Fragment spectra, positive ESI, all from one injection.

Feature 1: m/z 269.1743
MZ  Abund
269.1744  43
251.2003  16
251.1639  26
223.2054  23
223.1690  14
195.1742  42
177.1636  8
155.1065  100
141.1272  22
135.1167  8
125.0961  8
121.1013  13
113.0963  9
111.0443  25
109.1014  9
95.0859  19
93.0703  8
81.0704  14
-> Composition C15H25O4+; not identified further. tR 9.9 min.
Annotated peaks: 81.0704: C6H9+; 93.0703: C7H9+; 95.0859: C7H11+; 109.1014: C8H13+; 111.0443: C6H7O2+; 113.0963: C7H13O+; 121.1013: C9H13+; 125.0961: C8H13O+; 135.1167: C10H15+; 141.1272: C9H17O+; 155.1065: C9H15O2+; 177.1636: C13H21+ loss of C2H4O4; 195.1742: C13H23O+ loss of C2H2O3; 223.1690: C14H23O2+ loss of CH2O2; 251.1639: C15H23O3+ loss of H2O; 269.1744: C15H25O4+ (precursor)

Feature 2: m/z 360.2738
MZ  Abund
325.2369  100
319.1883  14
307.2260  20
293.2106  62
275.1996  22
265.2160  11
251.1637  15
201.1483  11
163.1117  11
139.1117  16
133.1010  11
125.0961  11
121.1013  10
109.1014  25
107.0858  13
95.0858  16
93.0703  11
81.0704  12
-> Likely formula C19H34O5 ([M+NH4]+, ion C19H38NO5+). tR 9.6 min.
Annotated peaks: 81.0704: C6H9+; 93.0703: C7H9+; 95.0858: C7H11+; 107.0858: C8H11+; 109.1014: C8H13+; 121.1013: C9H13+; 125.0961: C8H13O+; 133.1010: C10H13+; 139.1117: C9H15O+; 163.1117: C11H15O+; 201.1483: C11H21O3+; 265.2160: C17H29O2+ loss of C2H9NO3; 293.2106: C18H29O3+ loss of CH9NO2; 325.2369: C19H33O4+ loss of H2O + NH3

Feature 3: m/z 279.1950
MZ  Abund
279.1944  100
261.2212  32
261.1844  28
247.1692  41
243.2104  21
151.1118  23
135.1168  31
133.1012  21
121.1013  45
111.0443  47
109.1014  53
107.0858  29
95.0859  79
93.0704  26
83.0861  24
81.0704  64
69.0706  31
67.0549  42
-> Composition C17H27O3+; not identified further. tR 9.9 min.
Annotated peaks: 67.0549: C5H7+; 69.0706: C5H9+; 81.0704: C6H9+; 83.0861: C6H11+; 93.0704: C7H9+; 95.0859: C7H11+; 107.0858: C8H11+; 109.1014: C8H13+; 111.0443: C6H7O2+; 121.1013: C9H13+; 133.1012: C10H13+; 135.1168: C10H15+; 151.1118: C10H15O+; 247.1692: C16H23O2+ loss of CH4O; 261.1844: C17H25O2+ loss of H2O; 279.1944: C17H27O3+ (precursor)

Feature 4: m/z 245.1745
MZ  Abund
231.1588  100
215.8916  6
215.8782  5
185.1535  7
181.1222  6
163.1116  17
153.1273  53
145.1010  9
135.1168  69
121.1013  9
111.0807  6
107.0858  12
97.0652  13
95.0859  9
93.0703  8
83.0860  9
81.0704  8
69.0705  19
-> Likely formula C13H24O4 ([M+H]+, ion C13H25O4+). Likely class: Fatty Acyls. tR 9.7 min.
Annotated peaks: 69.0705: C5H9+; 81.0704: C6H9+; 83.0860: C6H11+; 93.0703: C7H9+; 95.0859: C7H11+; 97.0652: C6H9O+; 107.0858: C8H11+; 111.0807: C7H11O+; 121.1013: C9H13+; 135.1168: C10H15+; 145.1010: C11H13+; 153.1273: C10H17O+ loss of C3H8O3; 163.1116: C11H15O+ loss of C2H10O3; 181.1222: C11H17O2+ loss of C2H8O2; 185.1535: C11H21O2+ loss of C2H4O2; 231.1588: C12H23O4+ loss of CH2
Candidates for C13H24O4 [M+H]+, with the chance of each: Dimethyl undecanedioate, COC(=O)CCCCCCCCCC(=O)OC (14%); 12-methoxy-12-oxododecanoic acid, COC(=O)CCCCCCCCCCC(=O)O (4%); something else (82%)

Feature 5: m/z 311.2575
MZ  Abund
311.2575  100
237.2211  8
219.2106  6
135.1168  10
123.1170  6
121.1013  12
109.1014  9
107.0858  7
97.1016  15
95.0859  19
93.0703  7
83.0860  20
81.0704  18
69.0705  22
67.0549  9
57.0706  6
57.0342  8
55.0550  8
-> Composition C19H35O3+; not identified further. Likely class: Glycerolipids. tR 10.0 min.
Annotated peaks: 55.0550: C4H7+; 57.0342: C3H5O+; 57.0706: C4H9+; 67.0549: C5H7+; 69.0705: C5H9+; 81.0704: C6H9+; 83.0860: C6H11+; 93.0703: C7H9+; 95.0859: C7H11+; 97.1016: C7H13+; 107.0858: C8H11+; 109.1014: C8H13+; 121.1013: C9H13+; 123.1170: C9H15+; 135.1168: C10H15+; 219.2106: C16H27+ loss of C3H8O3; 237.2211: C16H29O+ loss of C3H6O2; 311.2575: C19H35O3+ (precursor)

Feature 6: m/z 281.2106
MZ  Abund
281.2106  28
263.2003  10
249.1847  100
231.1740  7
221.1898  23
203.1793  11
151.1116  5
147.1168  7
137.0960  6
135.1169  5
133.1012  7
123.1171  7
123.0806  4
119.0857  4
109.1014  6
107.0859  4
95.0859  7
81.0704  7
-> Composition C17H29O3+; not identified further. tR 10.1 min.
Annotated peaks: 81.0704: C6H9+; 95.0859: C7H11+; 107.0859: C8H11+; 109.1014: C8H13+; 119.0857: C9H11+; 123.0806: C8H11O+; 123.1171: C9H15+; 133.1012: C10H13+; 135.1169: C10H15+; 137.0960: C9H13O+; 147.1168: C11H15+; 151.1116: C10H15O+; 203.1793: C15H23+ loss of C2H6O3; 221.1898: C15H25O+ loss of C2H4O2; 231.1740: C16H23O+ loss of CH6O2; 249.1847: C16H25O2+ loss of CH4O; 263.2003: C17H27O2+ loss of H2O; 281.2106: C17H29O3+ (precursor)

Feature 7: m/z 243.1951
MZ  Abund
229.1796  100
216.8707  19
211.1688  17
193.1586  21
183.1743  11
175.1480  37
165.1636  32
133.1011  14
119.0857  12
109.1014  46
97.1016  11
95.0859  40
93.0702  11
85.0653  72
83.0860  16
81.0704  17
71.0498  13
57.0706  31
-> Likely formula C14H26O3 ([M+H]+, ion C14H27O3+). tR 9.9 min.
Annotated peaks: 57.0706: C4H9+; 71.0498: C4H7O+; 81.0704: C6H9+; 83.0860: C6H11+; 85.0653: C5H9O+; 93.0702: C7H9+; 95.0859: C7H11+; 97.1016: C7H13+; 109.1014: C8H13+; 119.0857: C9H11+; 133.1011: C10H13+; 165.1636: C12H21+ loss of C2H6O3; 175.1480: C13H19+ loss of CH8O3; 183.1743: C12H23O+ loss of C2H4O2; 193.1586: C13H21O+ loss of CH6O2; 211.1688: C13H23O2+ loss of CH4O; 229.1796: C13H25O3+ loss of CH2
Candidates for C14H26O3 [M+H]+, with the chance of each: methyl 11-oxotridecanoate, CCC(=O)CCCCCCCCCC(=O)OC (14%); something else (86%)

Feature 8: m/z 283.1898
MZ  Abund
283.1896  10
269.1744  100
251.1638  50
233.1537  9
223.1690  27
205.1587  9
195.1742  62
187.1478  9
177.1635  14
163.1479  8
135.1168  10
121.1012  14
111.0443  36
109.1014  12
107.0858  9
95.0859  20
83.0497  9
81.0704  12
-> Composition C16H27O4+; not identified further. Possibly formed in the source. tR 9.9 min.
Annotated peaks: 81.0704: C6H9+; 83.0497: C5H7O+; 95.0859: C7H11+; 107.0858: C8H11+; 109.1014: C8H13+; 111.0443: C6H7O2+; 121.1012: C9H13+; 135.1168: C10H15+; 163.1479: C12H19+; 177.1635: C13H21+; 187.1478: C14H19+ loss of C2H8O4; 195.1742: C13H23O+ loss of C3H4O3; 205.1587: C14H21O+ loss of C2H6O3; 223.1690: C14H23O2+ loss of C2H4O2; 233.1537: C15H21O2+ loss of CH6O2; 251.1638: C15H23O3+ loss of CH4O; 269.1744: C15H25O4+ loss of CH2; 283.1896: C16H27O4+ (precursor)

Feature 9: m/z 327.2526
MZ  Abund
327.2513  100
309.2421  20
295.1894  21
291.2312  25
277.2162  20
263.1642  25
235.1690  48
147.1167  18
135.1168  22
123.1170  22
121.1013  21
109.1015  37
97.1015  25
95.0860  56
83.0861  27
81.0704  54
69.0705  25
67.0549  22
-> No annotation. tR 10.0 min.

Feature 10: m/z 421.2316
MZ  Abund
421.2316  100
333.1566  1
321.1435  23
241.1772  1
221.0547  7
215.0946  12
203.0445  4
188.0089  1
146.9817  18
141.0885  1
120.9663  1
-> Likely formula C18H39O7P ([M+Na]+, ion C18H39NaO7P+). Likely class: Organic phosphoric acids and derivatives. tR 10.1 min.
Annotated peaks: 141.0885: C6H14NaO2+; 146.9817: C2H5NaO4P+; 203.0445: C6H13NaO4P+; 221.0547: C6H15NaO5P+; 321.1435: C12H27NaO6P+; 421.2316: C18H39NaO7P+ (precursor)
Candidates for C18H39O7P [M+Na]+, with the chance of each: Tri(butoxyethyl)phosphate, CCCCOCCOP(=O)(OCCOCCCC)OCCOCCCC (17%); something else (83%)

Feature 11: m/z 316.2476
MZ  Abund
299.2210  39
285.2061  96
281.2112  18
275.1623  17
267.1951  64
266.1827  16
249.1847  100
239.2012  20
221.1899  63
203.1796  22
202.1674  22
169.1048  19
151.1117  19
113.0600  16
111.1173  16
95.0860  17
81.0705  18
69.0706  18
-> Likely formula C17H30O4 ([M+NH4]+, ion C17H34NO4+). tR 9.8 min.
Annotated peaks: 69.0706: C5H9+; 81.0705: C6H9+; 95.0860: C7H11+; 111.1173: C8H15+; 113.0600: C6H9O2+; 151.1117: C10H15O+; 203.1796: C15H23+; 221.1899: C15H25O+ loss of C2H9NO3; 239.2012: C15H27O2+ loss of C2H7NO2; 249.1847: C16H25O2+ loss of CH9NO2; 267.1951: C16H27O3+ loss of CH7NO; 281.2112: C17H29O3+ loss of H2O + NH3; 285.2061: C16H29O4+ loss of CH5N

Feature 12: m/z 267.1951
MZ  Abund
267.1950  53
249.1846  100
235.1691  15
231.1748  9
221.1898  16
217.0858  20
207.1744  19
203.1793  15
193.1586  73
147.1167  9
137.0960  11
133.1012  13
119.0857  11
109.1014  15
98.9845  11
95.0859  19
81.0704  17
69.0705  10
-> Composition C16H27O3+; not identified further. Possibly formed in the source. tR 10.0 min.
Annotated peaks: 69.0705: C5H9+; 81.0704: C6H9+; 95.0859: C7H11+; 109.1014: C8H13+; 119.0857: C9H11+; 133.1012: C10H13+; 137.0960: C9H13O+; 147.1167: C11H15+; 193.1586: C13H21O+ loss of C3H6O2; 203.1793: C15H23+ loss of CH2O2 + H2O; 207.1744: C14H23O+ loss of C2H4O2; 221.1898: C15H25O+ loss of CH2O2; 231.1748: C16H23O+ loss of 2 H2O; 235.1691: C15H23O2+ loss of CH4O; 249.1846: C16H25O2+ loss of H2O; 267.1950: C16H27O3+ (precursor)

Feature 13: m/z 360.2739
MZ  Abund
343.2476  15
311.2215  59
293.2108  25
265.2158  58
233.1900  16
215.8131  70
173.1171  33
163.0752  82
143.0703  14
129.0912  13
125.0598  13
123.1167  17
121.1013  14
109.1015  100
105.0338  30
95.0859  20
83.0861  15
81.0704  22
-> Likely formula C19H34O5 ([M+NH4]+, ion C19H38NO5+). tR 10.1 min.
Annotated peaks: 81.0704: C6H9+; 83.0861: C6H11+; 95.0859: C7H11+; 105.0338: C7H5O+; 109.1015: C8H13+; 121.1013: C9H13+; 123.1167: C9H15+; 125.0598: C7H9O2+; 129.0912: C7H13O2+; 143.0703: C7H11O3+; 163.0752: C10H11O2+; 173.1171: C9H17O3+; 233.1900: C16H25O+; 265.2158: C17H29O2+ loss of C2H9NO3; 293.2108: C18H29O3+ loss of CH9NO2; 311.2215: C18H31O4+ loss of CH7NO; 343.2476: C19H35O5+ loss of NH3

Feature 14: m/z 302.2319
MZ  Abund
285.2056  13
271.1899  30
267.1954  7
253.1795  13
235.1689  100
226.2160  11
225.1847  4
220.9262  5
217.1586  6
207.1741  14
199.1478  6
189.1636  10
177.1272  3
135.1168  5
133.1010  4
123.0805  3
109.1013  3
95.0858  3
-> Likely formula C16H28O4 ([M+NH4]+, ion C16H32NO4+). tR 9.6 min.
Annotated peaks: 135.1168: C10H15+; 189.1636: C14H21+; 199.1478: C15H19+; 207.1741: C14H23O+ loss of C2H9NO3; 217.1586: C15H21O+ loss of CH11NO3; 225.1847: C14H25O2+ loss of C2H7NO2; 226.2160: C14H28NO+ loss of C2H4O3; 235.1689: C15H23O2+ loss of CH9NO2; 253.1795: C15H25O3+ loss of CH7NO; 267.1954: C16H27O3+ loss of H2O + NH3; 271.1899: C15H27O4+ loss of CH5N; 285.2056: C16H29O4+ loss of NH3

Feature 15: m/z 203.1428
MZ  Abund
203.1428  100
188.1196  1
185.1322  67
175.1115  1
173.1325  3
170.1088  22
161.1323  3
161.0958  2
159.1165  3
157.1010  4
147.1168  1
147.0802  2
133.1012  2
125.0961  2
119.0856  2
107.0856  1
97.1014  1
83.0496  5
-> Composition C14H19O+; not identified further. tR 9.6 min.
Annotated peaks: 83.0496: C5H7O+; 157.1010: C12H13+ loss of C2H6O; 159.1165: C12H15+ loss of C2H4O; 170.1088: C13H14+•; 173.1325: C13H17+ loss of CH2O; 185.1322: C14H17+ loss of H2O; 203.1428: C14H19O+ (precursor)

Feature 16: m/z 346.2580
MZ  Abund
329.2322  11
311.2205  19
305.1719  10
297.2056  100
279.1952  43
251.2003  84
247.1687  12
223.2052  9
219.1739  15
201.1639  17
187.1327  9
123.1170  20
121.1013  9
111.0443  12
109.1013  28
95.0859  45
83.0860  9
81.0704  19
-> Likely formula C18H32O5 ([M+NH4]+, ion C18H36NO5+). tR 9.8 min.
Annotated peaks: 81.0704: C6H9+; 83.0860: C6H11+; 95.0859: C7H11+; 109.1013: C8H13+; 111.0443: C6H7O2+; 121.1013: C9H13+; 123.1170: C9H15+; 187.1327: C10H19O3+; 201.1639: C15H21+; 219.1739: C15H23O+; 223.2052: C15H27O+; 247.1687: C16H23O2+ loss of C2H13NO3; 251.2003: C16H27O2+ loss of C2H9NO3; 279.1952: C17H27O3+ loss of CH9NO2; 297.2056: C17H29O4+ loss of CH7NO; 329.2322: C18H33O5+ loss of NH3

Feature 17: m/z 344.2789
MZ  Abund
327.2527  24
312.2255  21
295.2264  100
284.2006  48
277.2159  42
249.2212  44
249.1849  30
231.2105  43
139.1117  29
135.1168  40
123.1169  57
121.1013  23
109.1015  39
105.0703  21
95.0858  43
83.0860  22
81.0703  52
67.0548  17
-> Composition C19H38NO4+; not identified further. tR 10.0 min.
Annotated peaks: 67.0548: C5H7+; 81.0703: C6H9+; 83.0860: C6H11+; 95.0858: C7H11+; 105.0703: C8H9+; 109.1015: C8H13+; 121.1013: C9H13+; 123.1169: C9H15+; 135.1168: C10H15+; 139.1117: C9H15O+; 231.2105: C17H27+; 249.1849: C16H25O2+ loss of C3H13NO2; 249.2212: C17H29O+ loss of C2H9NO3; 277.2159: C18H29O2+ loss of CH9NO2; 295.2264: C18H31O3+ loss of CH7NO; 327.2527: C19H35O4+ loss of NH3

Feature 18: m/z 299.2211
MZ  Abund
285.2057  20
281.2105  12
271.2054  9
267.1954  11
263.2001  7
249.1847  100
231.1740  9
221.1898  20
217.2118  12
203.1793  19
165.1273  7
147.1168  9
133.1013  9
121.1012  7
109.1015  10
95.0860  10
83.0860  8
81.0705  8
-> Composition C17H31O4+; not identified further. tR 10.0 min.
Annotated peaks: 81.0705: C6H9+; 83.0860: C6H11+; 95.0860: C7H11+; 109.1015: C8H13+; 121.1012: C9H13+; 133.1013: C10H13+; 147.1168: C11H15+; 165.1273: C11H17O+; 203.1793: C15H23+ loss of C2H8O4; 221.1898: C15H25O+ loss of C2H6O3; 231.1740: C16H23O+ loss of CH8O3; 249.1847: C16H25O2+ loss of CH6O2; 263.2001: C17H27O2+ loss of 2 H2O; 267.1954: C16H27O3+ loss of CH4O; 285.2057: C16H29O4+ loss of CH2

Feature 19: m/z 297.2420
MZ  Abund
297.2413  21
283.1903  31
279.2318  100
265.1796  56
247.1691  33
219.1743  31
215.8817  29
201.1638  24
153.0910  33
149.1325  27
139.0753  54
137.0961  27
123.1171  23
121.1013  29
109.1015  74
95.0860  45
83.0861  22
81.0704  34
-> Composition C18H33O3+; not identified further. tR 9.8 min.
Annotated peaks: 81.0704: C6H9+; 83.0861: C6H11+; 95.0860: C7H11+; 109.1015: C8H13+; 121.1013: C9H13+; 123.1171: C9H15+; 137.0961: C9H13O+; 139.0753: C8H11O2+; 149.1325: C11H17+; 153.0910: C9H13O2+; 201.1638: C15H21+ loss of C3H12O3; 219.1743: C15H23O+ loss of C3H10O2; 279.2318: C18H31O2+ loss of H2O; 297.2413: C18H33O3+ (precursor)

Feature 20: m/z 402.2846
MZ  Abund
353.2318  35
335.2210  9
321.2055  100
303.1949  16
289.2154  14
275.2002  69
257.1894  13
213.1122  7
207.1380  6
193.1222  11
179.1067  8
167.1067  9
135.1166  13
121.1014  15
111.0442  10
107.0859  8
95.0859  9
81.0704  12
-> Likely formula C21H36O6 ([M+NH4]+, ion C21H40NO6+). tR 9.7 min.
Annotated peaks: 81.0704: C6H9+; 95.0859: C7H11+; 107.0859: C8H11+; 111.0442: C6H7O2+; 121.1014: C9H13+; 135.1166: C10H15+; 167.1067: C10H15O2+; 179.1067: C11H15O2+; 193.1222: C12H17O2+; 207.1380: C13H19O2+; 213.1122: C11H17O4+; 257.1894: C18H25O+; 275.2002: C18H27O2+; 303.1949: C19H27O3+ loss of C2H13NO3; 321.2055: C19H29O4+ loss of C2H11NO2; 353.2318: C20H33O5+ loss of CH7NO

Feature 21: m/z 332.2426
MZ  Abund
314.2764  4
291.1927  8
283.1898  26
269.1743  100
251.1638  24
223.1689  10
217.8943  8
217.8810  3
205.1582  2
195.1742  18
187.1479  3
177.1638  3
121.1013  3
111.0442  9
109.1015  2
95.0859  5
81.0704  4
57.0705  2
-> Likely formula C17H30O5 ([M+NH4]+, ion C17H34NO5+). tR 9.9 min.
Annotated peaks: 95.0859: C7H11+; 111.0442: C6H7O2+; 195.1742: C13H23O+; 223.1689: C14H23O2+; 251.1638: C15H23O3+ loss of C2H11NO2; 269.1743: C15H25O4+ loss of C2H9NO; 283.1898: C16H27O4+ loss of CH7NO

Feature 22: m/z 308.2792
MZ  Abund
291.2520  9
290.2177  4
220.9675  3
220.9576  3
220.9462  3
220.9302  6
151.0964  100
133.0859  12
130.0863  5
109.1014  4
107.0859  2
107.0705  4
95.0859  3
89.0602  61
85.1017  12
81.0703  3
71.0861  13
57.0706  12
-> Likely formula C16H34O4 ([M+NH4]+, ion C16H38NO4+). Likely class: Organooxygen compounds. tR 10.0 min.
Annotated peaks: 57.0706: C4H9+; 71.0861: C5H11+; 85.1017: C6H13+; 107.0705: C4H11O3+; 151.0964: C6H15O4+
Candidates for C16H34O4 [M+NH4]+, with the chance of each: 2-[2-(2-decoxyethoxy)ethoxy]ethanol, CCCCCCCCCCOCCOCCOCCO (49%); 2-[2-[2-(8-methylnonoxy)ethoxy]ethoxy]ethanol, CC(C)CCCCCCCOCCOCCOCCO (14%); 2-[2-[2-(3-methylnonoxy)ethoxy]ethoxy]ethanol, CCCCCCC(C)CCOCCOCCOCCO (6%); 2-[2-[2-(7-methylnonoxy)ethoxy]ethoxy]ethanol, CCC(C)CCCCCCOCCOCCOCCO (4%); something else (27%)

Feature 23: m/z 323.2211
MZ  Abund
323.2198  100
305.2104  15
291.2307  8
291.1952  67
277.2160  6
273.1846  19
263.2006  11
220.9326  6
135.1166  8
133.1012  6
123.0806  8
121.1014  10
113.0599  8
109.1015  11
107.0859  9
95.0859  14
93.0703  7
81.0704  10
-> No annotation. tR 9.9 min.

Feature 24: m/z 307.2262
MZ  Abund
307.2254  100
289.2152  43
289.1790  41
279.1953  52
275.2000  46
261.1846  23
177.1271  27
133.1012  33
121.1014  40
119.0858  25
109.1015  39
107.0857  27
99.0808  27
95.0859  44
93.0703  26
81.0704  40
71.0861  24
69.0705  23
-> Composition C19H31O3+; not identified further. tR 9.7 min.
Annotated peaks: 69.0705: C5H9+; 71.0861: C5H11+; 81.0704: C6H9+; 93.0703: C7H9+; 95.0859: C7H11+; 99.0808: C6H11O+; 107.0857: C8H11+; 109.1015: C8H13+; 119.0858: C9H11+; 121.1014: C9H13+; 133.1012: C10H13+; 177.1271: C12H17O+; 261.1846: C17H25O2+ loss of C2H6O; 279.1953: C17H27O3+ loss of C2H4; 307.2254: C19H31O3+ (precursor)

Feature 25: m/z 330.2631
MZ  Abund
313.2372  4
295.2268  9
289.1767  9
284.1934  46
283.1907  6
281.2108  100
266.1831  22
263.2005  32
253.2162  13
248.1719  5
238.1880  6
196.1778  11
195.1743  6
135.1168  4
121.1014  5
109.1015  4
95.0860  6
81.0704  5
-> Likely formula C18H32O4 ([M+NH4]+, ion C18H36NO4+). tR 10.0 min.
Annotated peaks: 81.0704: C6H9+; 95.0860: C7H11+; 109.1015: C8H13+; 121.1014: C9H13+; 135.1168: C10H15+; 195.1743: C13H23O+; 253.2162: C16H29O2+ loss of C2H7NO2; 263.2005: C17H27O2+ loss of CH9NO2; 281.2108: C17H29O3+ loss of CH7NO; 295.2268: C18H31O3+ loss of H2O + NH3

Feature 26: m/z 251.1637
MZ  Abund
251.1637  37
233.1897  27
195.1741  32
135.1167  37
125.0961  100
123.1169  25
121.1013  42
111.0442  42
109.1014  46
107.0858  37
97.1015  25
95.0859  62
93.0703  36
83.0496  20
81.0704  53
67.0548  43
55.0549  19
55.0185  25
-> Composition C15H23O3+; not identified further. tR 9.9 min.
Annotated peaks: 55.0185: C3H3O+; 55.0549: C4H7+; 67.0548: C5H7+; 81.0704: C6H9+; 83.0496: C5H7O+; 93.0703: C7H9+; 95.0859: C7H11+; 97.1015: C7H13+; 107.0858: C8H11+; 109.1014: C8H13+; 111.0442: C6H7O2+; 121.1013: C9H13+; 123.1169: C9H15+; 125.0961: C8H13O+; 135.1167: C10H15+; 195.1741: C13H23O+ loss of C2O2; 251.1637: C15H23O3+ (precursor)

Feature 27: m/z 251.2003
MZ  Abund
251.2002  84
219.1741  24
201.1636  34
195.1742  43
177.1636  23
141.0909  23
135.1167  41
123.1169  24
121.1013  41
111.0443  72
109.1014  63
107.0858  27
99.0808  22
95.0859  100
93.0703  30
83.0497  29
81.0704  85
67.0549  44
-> Composition C16H27O2+; not identified further. tR 9.9 min.
Annotated peaks: 67.0549: C5H7+; 81.0704: C6H9+; 83.0497: C5H7O+; 93.0703: C7H9+; 95.0859: C7H11+; 99.0808: C6H11O+; 107.0858: C8H11+; 109.1014: C8H13+; 111.0443: C6H7O2+; 121.1013: C9H13+; 123.1169: C9H15+; 135.1167: C10H15+; 141.0909: C8H13O2+; 177.1636: C13H21+ loss of C3H6O2; 195.1742: C13H23O+ loss of C3H4O; 201.1636: C15H21+ loss of CH6O2; 219.1741: C15H23O+ loss of CH4O; 251.2002: C16H27O2+ (precursor)

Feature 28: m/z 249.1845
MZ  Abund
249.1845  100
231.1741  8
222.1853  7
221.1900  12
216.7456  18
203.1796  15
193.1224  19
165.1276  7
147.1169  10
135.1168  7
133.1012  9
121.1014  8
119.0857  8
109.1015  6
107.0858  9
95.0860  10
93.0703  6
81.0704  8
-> Composition C16H25O2+; not identified further. tR 10.0 min.
Annotated peaks: 81.0704: C6H9+; 93.0703: C7H9+; 95.0860: C7H11+; 107.0858: C8H11+; 109.1015: C8H13+; 119.0857: C9H11+; 121.1014: C9H13+; 133.1012: C10H13+; 135.1168: C10H15+; 147.1169: C11H15+; 165.1276: C11H17O+ loss of C5H8O; 193.1224: C12H17O2+ loss of C4H8; 203.1796: C15H23+ loss of CH2O2; 221.1900: C15H25O+ loss of CO; 231.1741: C16H23O+ loss of H2O; 249.1845: C16H25O2+ (precursor)

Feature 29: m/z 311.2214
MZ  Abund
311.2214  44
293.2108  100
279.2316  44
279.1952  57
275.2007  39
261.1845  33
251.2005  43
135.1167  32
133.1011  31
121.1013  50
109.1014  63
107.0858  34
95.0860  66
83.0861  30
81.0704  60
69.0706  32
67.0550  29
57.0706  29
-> Composition C18H31O4+; not identified further. tR 9.7 min.
Annotated peaks: 57.0706: C4H9+; 67.0550: C5H7+; 69.0706: C5H9+; 81.0704: C6H9+; 83.0861: C6H11+; 95.0860: C7H11+; 107.0858: C8H11+; 109.1014: C8H13+; 121.1013: C9H13+; 133.1011: C10H13+; 135.1167: C10H15+; 251.2005: C16H27O2+ loss of C2H4O2; 261.1845: C17H25O2+ loss of CH6O2; 275.2007: C18H27O2+ loss of 2 H2O; 279.1952: C17H27O3+ loss of CH4O; 293.2108: C18H29O3+ loss of H2O; 311.2214: C18H31O4+ (precursor)

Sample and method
Source given for the study: environmental samples
Study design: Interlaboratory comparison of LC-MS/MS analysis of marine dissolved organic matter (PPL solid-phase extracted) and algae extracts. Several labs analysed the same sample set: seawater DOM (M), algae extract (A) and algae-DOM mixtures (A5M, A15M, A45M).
Extract: PPL solid-phase extraction
Method: laboratory 8
Material: algae extract 45% in marine DOM
Title: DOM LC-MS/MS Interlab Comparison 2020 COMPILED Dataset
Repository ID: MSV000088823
